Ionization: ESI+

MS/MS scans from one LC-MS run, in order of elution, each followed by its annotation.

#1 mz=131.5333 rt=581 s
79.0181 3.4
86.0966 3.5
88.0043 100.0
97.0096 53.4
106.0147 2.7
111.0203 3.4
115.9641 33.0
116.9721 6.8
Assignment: No confident match or formula.

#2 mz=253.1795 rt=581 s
81.0700 10.4 (C6H9+ (C9H16O3 lost))
93.0700 7.6 (C7H9+ (C8H16O3 lost))
95.0491 7.1 (C6H7O+ (C9H18O2 lost))
95.0855 10.9 (C7H11+ (C8H14O3 lost))
97.0647 6.4 (C6H9O+ (C9H16O2 lost))
107.0856 8.6 (C8H11+ (C7H14O3 lost))
109.1013 100.0 (C8H13+ (C7H12O3 lost))
119.0855 10.2 (C9H11+ (C6H14O3 lost))
121.1012 7.1 (C9H13+ (C6H12O3 lost))
125.0598 66.4 (C7H9O2+ (C8H16O lost))
127.1118 10.2 (C8H15O+ (C7H10O2 lost))
133.1012 11.2 (C10H13+ (C5H12O3 lost))
137.0598 23.4 (C8H9O2+ (C7H16O lost))
137.0962 7.7 (C9H13O+ (C6H12O2 lost))
139.0863 6.5
147.1169 9.7 (C11H15+ (C4H10O3 lost))
155.1066 15.9 (C9H15O2+ (C6H10O lost))
159.1170 10.0 (C12H15+ (C3H10O3 lost))
175.1120 8.1 (C12H15O+ (C3H10O2 lost))
179.1067 18.9 (C11H15O2+ (C4H10O lost))
179.1432 6.8 (C12H19O+ (C3H6O2 lost))
189.1637 8.7 (C14H21+ (CH2O2 + H2O lost))
193.1222 10.8 (C12H17O2+ (C3H8O lost))
205.1590 8.9 (C14H21O+ (CH4O2 lost))
207.1747 6.8 (C14H23O+ (CH2O2 lost))
217.1590 10.3 (C15H21O+ (2 H2O lost))
235.1694 43.8 (C15H23O2+ (H2O lost))
253.1796 13.1 (C15H25O3+ (precursor))
Assignment: Likely formula C15H24O3 ([M+H]+, ion C15H25O3+). Estimated probability 0.93.

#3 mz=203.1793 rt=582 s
77.0058 3.9
79.0543 1.7 (C6H7+ (C9H16 lost))
81.0701 11.2 (C6H9+ (C9H14 lost))
83.0857 5.1 (C6H11+ (C9H12 lost))
91.0213 4.3
91.0542 3.4 (C7H7+ (C8H16 lost))
93.0699 10.7 (C7H9+ (C8H14 lost))
95.0856 32.1 (C7H11+ (C8H12 lost))
97.1013 4.6 (C7H13+ (C8H10 lost))
105.0370 1.9
105.0699 16.7 (C8H9+ (C7H14 lost))
107.0856 18.8 (C8H11+ (C7H12 lost))
109.1013 26.4 (C8H13+ (C7H10 lost))
119.0856 14.2 (C9H11+ (C6H12 lost))
121.1012 11.6 (C9H13+ (C6H10 lost))
123.1169 5.7 (C9H15+ (C6H8 lost))
133.1012 13.5 (C10H13+ (C5H10 lost))
135.1169 1.4 (C10H15+ (C5H8 lost))
145.1011 1.2
147.1169 31.9 (C11H15+ (C4H8 lost))
157.1013 3.5
159.1172 1.1
161.1327 18.0 (C12H17+ (C3H6 lost))
175.1123 1.6
175.1483 9.2 (C13H19+ (C2H4 lost))
185.0959 1.0
185.1324 2.2
203.1796 100.0 (C15H23+ (precursor))
Assignment: Composition C15H23+; not identified further. Possibly formed in the source. Estimated probability 1.00.

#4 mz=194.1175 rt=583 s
107.0492 4.2 (C7H7O+ (C4H9NO lost))
135.0440 52.3 (C8H7O2+ (C3H9N lost))
135.1166 2.9 (C10H15+ (CHNO2 lost))
177.1276 2.7
194.1176 100.0 (C11H16NO2+ (precursor))
Assignment: Composition C11H16NO2+; not identified further. Estimated probability 0.99.

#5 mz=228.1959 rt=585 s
79.0544 4.9 (C6H7+ (C7H19NO2 lost))
81.0700 39.9 (C6H9+ (C7H17NO2 lost))
83.0857 38.7 (C6H11+ (C7H15NO2 lost))
85.0649 5.6 (C5H9O+ (C8H17NO lost))
91.0543 5.4 (C7H7+ (C6H19NO2 lost))
93.0699 12.7 (C7H9+ (C6H17NO2 lost))
95.0855 100.0 (C7H11+ (C6H15NO2 lost))
97.0648 13.5 (C6H9O+ (C7H17NO lost))
97.1012 28.1 (C7H13+ (C6H13NO2 lost))
105.0699 7.7 (C8H9+ (C5H17NO2 lost))
107.0855 8.3 (C8H11+ (C5H15NO2 lost))
109.1012 64.5 (C8H13+ (C5H13NO2 lost))
111.0804 10.6 (C7H11O+ (C6H15NO lost))
111.1168 4.7 (C8H15+ (C5H11NO2 lost))
119.0856 20.0 (C9H11+ (C4H15NO2 lost))
121.1012 6.6 (C9H13+ (C4H13NO2 lost))
123.0805 5.8 (C8H11O+ (C5H15NO lost))
123.1168 8.7 (C9H15+ (C4H11NO2 lost))
133.1012 23.4 (C10H13+ (C3H13NO2 lost))
135.1168 7.4 (C10H15+ (C3H11NO2 lost))
137.0961 9.3
147.1169 14.2 (C11H15+ (C2H11NO2 lost))
149.1326 7.8 (C11H17+ (C2H9NO2 lost))
151.1482 13.1 (C11H19+ (C2H7NO2 lost))
175.1482 78.3 (C13H19+ (2 H2O + NH3 lost))
193.1588 30.3 (C13H21O+ (H2O + NH3 lost))
211.1693 9.6 (C13H23O2+ (NH3 lost))
228.1961 15.0 (C13H26NO2+ (precursor))
Assignment: Composition C13H26NO2+; not identified further. Estimated probability 1.00.

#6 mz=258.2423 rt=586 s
76.0396 52.1 (C2H6NO2+ (C13H26 lost))
81.0701 1.4
85.0649 1.3
85.1013 16.0 (C6H13+ (C9H19NO2 lost))
95.0855 2.4 (C7H11+ (C8H21NO2 lost))
109.1009 1.2
113.0597 1.6
114.0915 2.7 (C6H12NO+ (C9H20O lost))
130.0861 4.2 (C6H12NO2+ (C9H20 lost))
163.1481 2.6 (C12H19+ (C3H13NO2 lost))
181.1222 1.1
202.0856 1.2
212.1446 2.9
212.2374 5.5 (C14H30N+ (CH2O2 lost))
223.1687 3.9
230.1539 1.4
240.1961 6.8
240.2687 4.9
258.2426 100.0 (C15H32NO2+ (precursor))
Assignment: Likely formula C15H31NO2 ([M+H]+, ion C15H32NO2+). Estimated probability 0.93.
Chance of each structure for C15H31NO2 [M+H]+: 2-(tridecan-2-ylamino)acetic acid, CCCCCCCCCCCC(C)NCC(=O)O 0.10 | not listed 0.90

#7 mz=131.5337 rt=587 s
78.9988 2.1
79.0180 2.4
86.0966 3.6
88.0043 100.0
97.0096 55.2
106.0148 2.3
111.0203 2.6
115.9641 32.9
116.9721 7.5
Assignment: No confident match or formula.

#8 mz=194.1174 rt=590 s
81.0701 2.0
107.0492 4.4 (C7H7O+ (C4H9NO lost))
114.0916 4.0 (C6H12NO+ (C5H4O lost))
135.0441 50.2 (C8H7O2+ (C3H9N lost))
194.1176 100.0 (C11H16NO2+ (precursor))
Assignment: Composition C11H16NO2+; not identified further. Estimated probability 0.99.

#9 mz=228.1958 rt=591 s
79.0545 5.6 (C6H7+ (C7H19NO2 lost))
81.0701 38.4 (C6H9+ (C7H17NO2 lost))
83.0857 34.6 (C6H11+ (C7H15NO2 lost))
85.0650 6.6 (C5H9O+ (C8H17NO lost))
93.0700 13.4 (C7H9+ (C6H17NO2 lost))
95.0856 100.0 (C7H11+ (C6H15NO2 lost))
97.0649 14.8 (C6H9O+ (C7H17NO lost))
97.1013 27.0 (C7H13+ (C6H13NO2 lost))
105.0700 7.0 (C8H9+ (C5H17NO2 lost))
107.0856 9.0 (C8H11+ (C5H15NO2 lost))
109.1013 66.9 (C8H13+ (C5H13NO2 lost))
111.0805 10.7 (C7H11O+ (C6H15NO lost))
119.0856 22.1 (C9H11+ (C4H15NO2 lost))
121.1011 8.1 (C9H13+ (C4H13NO2 lost))
123.1168 7.5 (C9H15+ (C4H11NO2 lost))
133.1012 22.9 (C10H13+ (C3H13NO2 lost))
135.1169 7.1 (C10H15+ (C3H11NO2 lost))
137.0961 13.0
147.1169 12.2 (C11H15+ (C2H11NO2 lost))
149.1326 7.7 (C11H17+ (C2H9NO2 lost))
151.1483 12.9 (C11H19+ (C2H7NO2 lost))
155.1068 17.4 (C9H15O2+ (C4H11N lost))
163.9406 12.5
175.1483 76.8 (C13H19+ (2 H2O + NH3 lost))
181.9510 8.0
193.1589 30.9 (C13H21O+ (H2O + NH3 lost))
211.1694 10.4 (C13H23O2+ (NH3 lost))
228.1960 15.5 (C13H26NO2+ (precursor))
Assignment: Composition C13H26NO2+; not identified further. Estimated probability 1.00.

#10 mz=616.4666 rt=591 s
86.0967 5.8
89.0598 7.3 (C4H9O2+)
99.0805 2.9
101.0963 5.7 (C6H13O+)
115.0755 17.8 (C6H11O2+)
117.0911 100.0 (C6H13O2+)
120.0804 2.3
133.0651 2.0
175.1331 47.3 (C9H19O3+)
233.1748 17.0 (C12H25O4+)
291.2169 2.8
447.3487 9.7
Assignment: [M+NH4]+ of C30H62O11: PPG (10), CC(O)COC(C)COC(C)COC(C)COC(C)COC(C)COC(C)COC(C)COC(C)COC(C)CO, or an isomer much like it. Class: Organooxygen compounds. Estimated probability 0.93.
Chance of each structure for C30H62O11 [M+NH4]+: PPG (10), CC(O)COC(C)COC(C)COC(C)COC(C)COC(C)COC(C)COC(C)COC(C)COC(C)CO 0.47 | CC(O)COC(C)COC(C)COC(C)COC(C)COCC(C)OCC(C)OCC(C)OCC(C)OCC(C)O 0.10 | not listed 0.43

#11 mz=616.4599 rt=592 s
86.0967 6.0
89.0598 10.9 (C4H9O2+)
97.0648 3.7
99.0807 2.9
101.0965 5.1 (C6H13O+)
105.9398 2.8
111.1166 2.7
115.0753 19.9 (C6H11O2+)
117.0910 100.0 (C6H13O2+)
120.0810 3.3
130.1292 2.9
175.1329 57.4 (C9H19O3+)
233.1753 21.3 (C12H25O4+)
242.2835 3.7
291.2155 4.2 (C15H31O5+)
447.3487 11.3
Assignment: [M+NH4]+ of C30H62O11: PPG (10), CC(O)COC(C)COC(C)COC(C)COC(C)COC(C)COC(C)COC(C)COC(C)COC(C)CO, or an isomer much like it. Estimated probability 0.93.
Chance of each structure for C30H62O11 [M+NH4]+: PPG (10), CC(O)COC(C)COC(C)COC(C)COC(C)COC(C)COC(C)COC(C)COC(C)COC(C)CO 0.47 | CC(O)COC(C)COC(C)COC(C)COC(C)COCC(C)OCC(C)OCC(C)OCC(C)OCC(C)O 0.10 | not listed 0.43

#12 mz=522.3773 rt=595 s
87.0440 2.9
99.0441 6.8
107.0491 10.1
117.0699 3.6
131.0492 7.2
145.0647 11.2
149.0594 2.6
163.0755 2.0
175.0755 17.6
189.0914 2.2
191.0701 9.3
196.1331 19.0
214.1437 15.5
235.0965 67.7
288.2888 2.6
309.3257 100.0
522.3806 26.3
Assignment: Not annotated.
